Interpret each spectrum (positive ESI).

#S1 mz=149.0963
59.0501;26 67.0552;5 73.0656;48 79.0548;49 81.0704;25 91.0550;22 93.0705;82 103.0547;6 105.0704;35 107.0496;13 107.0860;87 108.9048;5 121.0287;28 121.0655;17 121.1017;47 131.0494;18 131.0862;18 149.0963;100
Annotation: Composition C10H13O+; not identified further. Confidence 1.00. RT 862 s.
Fragment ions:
  59.0501 C3H7O+ loss of C7H6
  67.0552 C5H7+ loss of C5H6O
  73.0656 C4H9O+ loss of C6H4
  79.0548 C6H7+ loss of C4H6O
  81.0704 C6H9+ loss of C4H4O
  91.0550 C7H7+ loss of C3H6O
  93.0705 C7H9+ loss of C3H4O
  103.0547 C8H7+ loss of C2H6O
  105.0704 C8H9+ loss of C2H4O
  107.0496 C7H7O+ loss of C3H6
  107.0860 C8H11+ loss of C2H2O
  121.0655 C8H9O+ loss of C2H4
  121.1017 C9H13+ loss of CO
  131.0862 C10H11+ loss of H2O
  149.0963 C10H13O+ precursor

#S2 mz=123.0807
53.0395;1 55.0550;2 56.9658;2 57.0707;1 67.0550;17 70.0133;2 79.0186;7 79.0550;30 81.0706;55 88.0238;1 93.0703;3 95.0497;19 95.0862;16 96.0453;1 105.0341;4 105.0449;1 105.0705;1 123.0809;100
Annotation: Composition C8H11O+; not identified further. Confidence 1.00. RT 860 s.
Fragment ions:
  67.0550 C5H7+ loss of C3H4O
  79.0186 C5H3O+ loss of C3H8
  79.0550 C6H7+ loss of C2H4O
  81.0706 C6H9+ loss of C2H2O
  93.0703 C7H9+ loss of CH2O
  95.0497 C6H7O+ loss of C2H4
  95.0862 C7H11+ loss of CO
  123.0809 C8H11O+ precursor

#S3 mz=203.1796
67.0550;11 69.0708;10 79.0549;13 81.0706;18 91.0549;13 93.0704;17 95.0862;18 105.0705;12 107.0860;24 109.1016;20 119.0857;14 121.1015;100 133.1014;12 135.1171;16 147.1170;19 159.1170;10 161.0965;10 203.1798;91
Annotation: Composition C15H23+; not identified further. Confidence 1.00. RT 859 s.
Fragment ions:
  67.0550 C5H7+ loss of C10H16
  69.0708 C5H9+ loss of C10H14
  79.0549 C6H7+ loss of C9H16
  81.0706 C6H9+ loss of C9H14
  91.0549 C7H7+ loss of C8H16
  93.0704 C7H9+ loss of C8H14
  95.0862 C7H11+ loss of C8H12
  105.0705 C8H9+ loss of C7H14
  107.0860 C8H11+ loss of C7H12
  109.1016 C8H13+ loss of C7H10
  119.0857 C9H11+ loss of C6H12
  121.1015 C9H13+ loss of C6H10
  133.1014 C10H13+ loss of C5H10
  135.1171 C10H15+ loss of C5H8
  147.1170 C11H15+ loss of C4H8
  159.1170 C12H15+ loss of C3H8
  203.1798 C15H23+ precursor

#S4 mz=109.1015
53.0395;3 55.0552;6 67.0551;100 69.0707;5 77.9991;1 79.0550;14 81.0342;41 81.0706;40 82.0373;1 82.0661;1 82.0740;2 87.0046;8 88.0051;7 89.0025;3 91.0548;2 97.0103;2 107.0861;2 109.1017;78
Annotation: Composition C8H13+; not identified further. Confidence 0.97. RT 860 s.
Fragment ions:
  55.0552 C4H7+ loss of C4H6
  67.0551 C5H7+ loss of C3H6
  69.0707 C5H9+ loss of C3H4
  79.0550 C6H7+ loss of C2H6
  81.0706 C6H9+ loss of C2H4
  109.1017 C8H13+ precursor

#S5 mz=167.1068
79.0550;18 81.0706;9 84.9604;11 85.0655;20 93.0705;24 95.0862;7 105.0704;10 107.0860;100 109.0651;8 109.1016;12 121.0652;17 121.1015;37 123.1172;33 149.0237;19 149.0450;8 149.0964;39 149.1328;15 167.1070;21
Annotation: Composition C10H15O2+; not identified further. Confidence 1.00. RT 859 s.
Fragment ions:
  79.0550 C6H7+ loss of C4H8O2
  81.0706 C6H9+ loss of C4H6O2
  85.0655 C5H9O+ loss of C5H6O
  93.0705 C7H9+ loss of C3H6O2
  95.0862 C7H11+ loss of C3H4O2
  105.0704 C8H9+ loss of C2H6O2
  107.0860 C8H11+ loss of C2H4O2
  109.0651 C7H9O+ loss of C3H6O
  109.1016 C8H13+ loss of C2H2O2
  121.0652 C8H9O+ loss of C2H6O
  121.1015 C9H13+ loss of CH2O2
  123.1172 C9H15+ loss of CO2
  149.0964 C10H13O+ loss of H2O
  167.1070 C10H15O2+ precursor

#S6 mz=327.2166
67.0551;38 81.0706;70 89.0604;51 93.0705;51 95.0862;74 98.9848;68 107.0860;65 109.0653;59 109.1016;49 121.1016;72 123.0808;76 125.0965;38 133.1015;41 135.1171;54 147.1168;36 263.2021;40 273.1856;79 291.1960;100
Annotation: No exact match. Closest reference: FA 18:2;O3 ([M+H-H2O]+ 311.2217), shifted by +15.9949 (+O). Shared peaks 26, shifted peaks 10. Ion formula C18H31O5+. The link is tentative. RT 858 s.
Fragment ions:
  67.0551 C5H7+
  81.0706 C6H9+
  93.0705 C7H9+
  95.0862 C7H11+
  107.0860 C8H11+
  109.0653 C7H9O+
  109.1016 C8H13+
  121.1016 C9H13+
  123.0808 C8H11O+
  125.0965 C8H13O+
  133.1015 C10H13+ loss of C8H18O5
  135.1171 C10H15+ loss of C8H16O5
  147.1168 C11H15+ loss of C7H16O5
  273.1856 C18H25O2+ loss of 3 H2O
  291.1960 C18H27O3+ loss of 2 H2O

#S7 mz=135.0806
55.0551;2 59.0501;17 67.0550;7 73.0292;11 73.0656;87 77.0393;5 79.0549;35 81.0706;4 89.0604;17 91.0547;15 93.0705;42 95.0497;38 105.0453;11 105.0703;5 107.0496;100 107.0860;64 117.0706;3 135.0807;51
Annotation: Composition C9H11O+; not identified further. Confidence 1.00. RT 859 s.
Fragment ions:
  59.0501 C3H7O+ loss of C6H4
  67.0550 C5H7+ loss of C4H4O
  77.0393 C6H5+ loss of C3H6O
  79.0549 C6H7+ loss of C3H4O
  81.0706 C6H9+ loss of C3H2O
  91.0547 C7H7+ loss of C2H4O
  93.0705 C7H9+ loss of C2H2O
  95.0497 C6H7O+ loss of C3H4
  105.0703 C8H9+ loss of CH2O
  107.0496 C7H7O+ loss of C2H4
  107.0860 C8H11+ loss of CO
  135.0807 C9H11O+ precursor

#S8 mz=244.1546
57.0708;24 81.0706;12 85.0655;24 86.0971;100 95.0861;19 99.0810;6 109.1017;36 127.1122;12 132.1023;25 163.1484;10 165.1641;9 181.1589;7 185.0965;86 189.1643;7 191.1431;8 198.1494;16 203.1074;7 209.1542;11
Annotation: Composition C12H22NO4+; not identified further. Class: Carboxylic acids and derivatives. Confidence 0.99. RT 861 s.
Fragment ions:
  57.0708 C4H9+ loss of C8H13NO4
  81.0706 C6H9+ loss of C6H13NO4
  85.0655 C5H9O+ loss of C7H13NO3
  86.0971 C5H12N+ loss of C7H10O4
  95.0861 C7H11+ loss of C5H11NO4
  99.0810 C6H11O+ loss of C6H11NO3
  109.1017 C8H13+ loss of C4H9NO4
  127.1122 C8H15O+ loss of C4H7NO3
  132.1023 C6H14NO2+ loss of C6H8O2
  198.1494 C11H20NO2+ loss of CH2O2

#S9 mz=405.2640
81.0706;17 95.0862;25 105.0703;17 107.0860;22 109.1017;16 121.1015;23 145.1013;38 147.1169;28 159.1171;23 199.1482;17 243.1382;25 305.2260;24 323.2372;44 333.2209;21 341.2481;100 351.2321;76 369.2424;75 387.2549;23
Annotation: C24H37O5+; most likely C24H36O5 as [M+H]+. No structure assigned. Class: Steroids and steroid derivatives. Confidence 0.92. RT 862 s.
Fragment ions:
  81.0706 C6H9+
  95.0862 C7H11+
  105.0703 C8H9+
  107.0860 C8H11+
  109.1017 C8H13+
  121.1015 C9H13+
  145.1013 C11H13+
  147.1169 C11H15+
  159.1171 C12H15+
  199.1482 C15H19+
  243.1382 C16H19O2+ loss of C8H18O3
  305.2260 C23H29+ loss of CH8O5
  323.2372 C23H31O+ loss of CH6O4
  333.2209 C24H29O+ loss of H8O4
  341.2481 C23H33O2+ loss of CH2O2 + H2O
  351.2321 C24H31O2+ loss of 3 H2O
  369.2424 C24H33O3+ loss of 2 H2O
  387.2549 C24H35O4+ loss of H2O

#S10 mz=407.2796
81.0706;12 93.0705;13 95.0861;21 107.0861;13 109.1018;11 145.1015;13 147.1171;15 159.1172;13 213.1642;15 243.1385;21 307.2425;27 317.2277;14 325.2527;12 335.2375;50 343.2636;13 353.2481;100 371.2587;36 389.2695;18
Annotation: 3-alpha-7-beta-12-keto, C24H38O5, [M+H]+, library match (level 2). SMILES CC(CCC(=O)O)C1CCC2C3C(O)CC4CC(O)CCC4(C)C3CC(=O)C12C The isomer CC(CCC(=O)O)C1CCC2C3C(=O)C(O)C4CC(O)CCC4(C)C3CCC12C fits about as well. Belongs to Steroids and steroid derivatives. RT 861 s.
Fragment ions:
  81.0706 C6H9+
  93.0705 C7H9+
  95.0861 C7H11+
  107.0861 C8H11+
  109.1018 C8H13+
  145.1015 C11H13+
  147.1171 C11H15+
  159.1172 C12H15+
  213.1642 C16H21+ loss of C8H18O5
  307.2425 C23H31+ loss of CH8O5
  317.2277 C24H29+ loss of H10O5
  325.2527 C23H33O+ loss of CH6O4
  335.2375 C24H31O+ loss of H8O4
  343.2636 C23H35O2+ loss of CH2O2 + H2O
  353.2481 C24H33O2+ loss of 3 H2O
  371.2587 C24H35O3+ loss of 2 H2O
  389.2695 C24H37O4+ loss of H2O

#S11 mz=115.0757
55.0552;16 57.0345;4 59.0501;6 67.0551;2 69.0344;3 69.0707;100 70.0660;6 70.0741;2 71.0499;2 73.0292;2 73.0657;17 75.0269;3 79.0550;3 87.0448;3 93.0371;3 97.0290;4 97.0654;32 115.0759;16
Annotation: C6H11O2+; most likely C6H10O2 as [M+H]+. No structure assigned. Class: Lactones. Confidence 0.99. RT 863 s.
Fragment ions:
  55.0552 C4H7+ loss of C2H4O2
  57.0345 C3H5O+ loss of C3H6O
  59.0501 C3H7O+ loss of C3H4O
  69.0707 C5H9+ loss of CH2O2
  73.0657 C4H9O+ loss of C2H2O
  97.0654 C6H9O+ loss of H2O
  115.0759 C6H11O2+ precursor

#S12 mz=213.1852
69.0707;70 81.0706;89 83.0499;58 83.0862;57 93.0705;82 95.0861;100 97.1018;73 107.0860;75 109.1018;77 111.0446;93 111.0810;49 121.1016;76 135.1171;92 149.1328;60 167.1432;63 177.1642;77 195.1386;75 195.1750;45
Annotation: C13H25O2+; most likely C13H24O2 as [M+H]+. No structure assigned. Confidence 0.85. RT 862 s.
Fragment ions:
  69.0707 C5H9+ loss of C8H16O2
  81.0706 C6H9+ loss of C7H16O2
  83.0499 C5H7O+ loss of C8H18O
  83.0862 C6H11+ loss of C7H14O2
  93.0705 C7H9+ loss of C6H16O2
  95.0861 C7H11+ loss of C6H14O2
  97.1018 C7H13+ loss of C6H12O2
  107.0860 C8H11+ loss of C5H14O2
  109.1018 C8H13+ loss of C5H12O2
  111.0810 C7H11O+ loss of C6H14O
  135.1171 C10H15+ loss of C3H10O2
  149.1328 C11H17+ loss of C2H8O2
  167.1432 C11H19O+ loss of C2H6O
  177.1642 C13H21+ loss of 2 H2O
  195.1750 C13H23O+ loss of H2O

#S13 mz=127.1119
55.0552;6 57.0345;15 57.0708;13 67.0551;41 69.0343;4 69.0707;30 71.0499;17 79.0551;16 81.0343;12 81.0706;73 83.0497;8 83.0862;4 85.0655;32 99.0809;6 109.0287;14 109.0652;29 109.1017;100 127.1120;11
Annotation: Composition C8H15O+; not identified further. Confidence 1.00. RT 858 s.
Fragment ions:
  55.0552 C4H7+ loss of C4H8O
  57.0345 C3H5O+ loss of C5H10
  57.0708 C4H9+ loss of C4H6O
  67.0551 C5H7+ loss of C3H8O
  69.0343 C4H5O+ loss of C4H10
  69.0707 C5H9+ loss of C3H6O
  71.0499 C4H7O+ loss of C4H8
  79.0551 C6H7+ loss of C2H8O
  81.0706 C6H9+ loss of C2H6O
  83.0497 C5H7O+ loss of C3H8
  83.0862 C6H11+ loss of C2H4O
  85.0655 C5H9O+ loss of C3H6
  99.0809 C6H11O+ loss of C2H4
  109.1017 C8H13+ loss of H2O
  127.1120 C8H15O+ precursor

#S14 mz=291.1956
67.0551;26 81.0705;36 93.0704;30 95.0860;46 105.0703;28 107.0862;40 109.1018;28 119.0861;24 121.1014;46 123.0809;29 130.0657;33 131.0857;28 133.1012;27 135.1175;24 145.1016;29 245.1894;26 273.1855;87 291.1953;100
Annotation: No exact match. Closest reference: FA 18:2;O3 ([M+H-2H2O]+ 293.2111), shifted by -2.0157 (-H2). 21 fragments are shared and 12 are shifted. Ion formula C18H27O3+. Treat the relationship as a lead only. RT 861 s.
Fragment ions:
  67.0551 C5H7+
  81.0705 C6H9+
  93.0704 C7H9+ loss of C11H18O3
  95.0860 C7H11+ loss of C11H16O3
  105.0703 C8H9+ loss of C10H18O3
  107.0862 C8H11+ loss of C10H16O3
  109.1018 C8H13+ loss of C10H14O3
  119.0861 C9H11+ loss of C9H16O3
  121.1014 C9H13+ loss of C9H14O3
  123.0809 C8H11O+ loss of C10H16O2
  131.0857 C10H11+ loss of C8H16O3
  133.1012 C10H13+ loss of C8H14O3
  135.1175 C10H15+ loss of C8H12O3
  145.1016 C11H13+ loss of C7H14O3
  273.1855 C18H25O2+ loss of H2O
  291.1953 C18H27O3+ precursor

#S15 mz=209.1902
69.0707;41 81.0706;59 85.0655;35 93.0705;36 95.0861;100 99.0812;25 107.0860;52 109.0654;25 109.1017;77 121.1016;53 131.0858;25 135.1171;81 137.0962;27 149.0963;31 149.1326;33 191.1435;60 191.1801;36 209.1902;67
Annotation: Composition C14H25O+; not identified further. Confidence 1.00. RT 858 s.
Fragment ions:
  69.0707 C5H9+ loss of C9H16O
  81.0706 C6H9+ loss of C8H16O
  85.0655 C5H9O+ loss of C9H16
  93.0705 C7H9+ loss of C7H16O
  95.0861 C7H11+ loss of C7H14O
  99.0812 C6H11O+ loss of C8H14
  107.0860 C8H11+ loss of C6H14O
  109.0654 C7H9O+ loss of C7H16
  109.1017 C8H13+ loss of C6H12O
  121.1016 C9H13+ loss of C5H12O
  135.1171 C10H15+ loss of C4H10O
  137.0962 C9H13O+ loss of C5H12
  149.1326 C11H17+ loss of C3H8O
  191.1801 C14H23+ loss of H2O
  209.1902 C14H25O+ precursor

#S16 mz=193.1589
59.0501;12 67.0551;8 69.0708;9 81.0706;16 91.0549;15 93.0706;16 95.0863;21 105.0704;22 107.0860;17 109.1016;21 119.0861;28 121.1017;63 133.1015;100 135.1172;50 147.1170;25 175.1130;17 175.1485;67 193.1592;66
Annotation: Composition C13H21O+; not identified further. Confidence 1.00. RT 861 s.
Fragment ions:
  59.0501 C3H7O+ loss of C10H14
  67.0551 C5H7+ loss of C8H14O
  69.0708 C5H9+ loss of C8H12O
  81.0706 C6H9+ loss of C7H12O
  91.0549 C7H7+ loss of C6H14O
  93.0706 C7H9+ loss of C6H12O
  95.0863 C7H11+ loss of C6H10O
  105.0704 C8H9+ loss of C5H12O
  107.0860 C8H11+ loss of C5H10O
  109.1016 C8H13+ loss of C5H8O
  119.0861 C9H11+ loss of C4H10O
  121.1017 C9H13+ loss of C4H8O
  133.1015 C10H13+ loss of C3H8O
  135.1172 C10H15+ loss of C3H6O
  147.1170 C11H15+ loss of C2H6O
  175.1485 C13H19+ loss of H2O
  193.1592 C13H21O+ precursor

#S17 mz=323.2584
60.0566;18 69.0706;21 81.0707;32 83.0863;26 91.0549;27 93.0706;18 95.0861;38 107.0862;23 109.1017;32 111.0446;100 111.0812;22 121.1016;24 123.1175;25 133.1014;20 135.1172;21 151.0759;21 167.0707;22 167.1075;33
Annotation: Composition C20H35O3+; not identified further. Confidence 1.00. RT 862 s.
Fragment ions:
  69.0706 C5H9+
  81.0707 C6H9+
  83.0863 C6H11+
  91.0549 C7H7+
  93.0706 C7H9+
  95.0861 C7H11+
  107.0862 C8H11+
  109.1017 C8H13+
  111.0446 C6H7O2+
  111.0812 C7H11O+
  121.1016 C9H13+
  123.1175 C9H15+
  133.1014 C10H13+ loss of C10H22O3
  135.1172 C10H15+ loss of C10H20O3
  151.0759 C9H11O2+ loss of C11H24O
  167.0707 C9H11O3+ loss of C11H24
  167.1075 C10H15O2+ loss of C10H20O

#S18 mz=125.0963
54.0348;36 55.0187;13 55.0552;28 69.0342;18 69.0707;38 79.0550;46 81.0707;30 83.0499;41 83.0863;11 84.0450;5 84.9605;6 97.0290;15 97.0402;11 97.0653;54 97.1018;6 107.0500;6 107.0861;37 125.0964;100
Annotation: Composition C8H13O+; not identified further. Confidence 1.00. RT 860 s.
Fragment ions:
  55.0187 C3H3O+ loss of C5H10
  55.0552 C4H7+ loss of C4H6O
  69.0342 C4H5O+ loss of C4H8
  69.0707 C5H9+ loss of C3H4O
  79.0550 C6H7+ loss of C2H6O
  81.0707 C6H9+ loss of C2H4O
  83.0499 C5H7O+ loss of C3H6
  83.0863 C6H11+ loss of C2H2O
  97.0653 C6H9O+ loss of C2H4
  97.1018 C7H13+ loss of CO
  107.0861 C8H11+ loss of H2O
  125.0964 C8H13O+ precursor

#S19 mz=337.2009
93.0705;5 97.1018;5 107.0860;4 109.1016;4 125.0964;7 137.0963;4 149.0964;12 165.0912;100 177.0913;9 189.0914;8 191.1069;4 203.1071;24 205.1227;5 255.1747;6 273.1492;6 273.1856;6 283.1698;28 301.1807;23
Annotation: Composition C19H29O5+; not identified further. Confidence 0.99. RT 860 s.
Fragment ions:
  93.0705 C7H9+
  97.1018 C7H13+
  109.1016 C8H13+
  125.0964 C8H13O+
  149.0964 C10H13O+ loss of C9H16O4
  165.0912 C10H13O2+ loss of C9H16O3
  177.0913 C11H13O2+ loss of C8H16O3
  189.0914 C12H13O2+ loss of C7H16O3
  191.1069 C12H15O2+ loss of C7H14O3
  203.1071 C13H15O2+ loss of C6H14O3
  205.1227 C13H17O2+ loss of C6H12O3
  255.1747 C18H23O+ loss of CH6O4
  273.1492 C17H21O3+ loss of C2H8O2
  273.1856 C18H25O2+ loss of CH2O2 + H2O
  283.1698 C19H23O2+ loss of 3 H2O
  301.1807 C19H25O3+ loss of 2 H2O

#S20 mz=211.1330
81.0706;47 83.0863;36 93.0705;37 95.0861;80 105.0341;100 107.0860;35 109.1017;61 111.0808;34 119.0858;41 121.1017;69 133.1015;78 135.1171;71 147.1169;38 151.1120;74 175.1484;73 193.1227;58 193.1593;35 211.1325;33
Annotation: Composition C12H19O3+; not identified further. Confidence 1.00. RT 858 s.
Fragment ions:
  81.0706 C6H9+ loss of C6H10O3
  83.0863 C6H11+ loss of C6H8O3
  93.0705 C7H9+ loss of C5H10O3
  95.0861 C7H11+ loss of C5H8O3
  105.0341 C7H5O+ loss of C5H14O2
  107.0860 C8H11+ loss of C4H8O3
  109.1017 C8H13+ loss of C4H6O3
  111.0808 C7H11O+ loss of C5H8O2
  119.0858 C9H11+ loss of C3H8O3
  121.1017 C9H13+ loss of C3H6O3
  133.1015 C10H13+ loss of C2H6O3
  135.1171 C10H15+ loss of C2H4O3
  147.1169 C11H15+ loss of CH2O2 + H2O
  151.1120 C10H15O+ loss of C2H4O2
  193.1227 C12H17O2+ loss of H2O
  211.1325 C12H19O3+ precursor

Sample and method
Sample origin: Mus musculus
Mass spectrometer: Q-Exactive
Study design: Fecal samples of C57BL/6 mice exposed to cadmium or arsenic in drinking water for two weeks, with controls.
Sample: strain: C57BL/6; material: feces; medium: drinking water; method: nanoLC Q-Exactive positive DDA; time: 2 weeks exposure
Project: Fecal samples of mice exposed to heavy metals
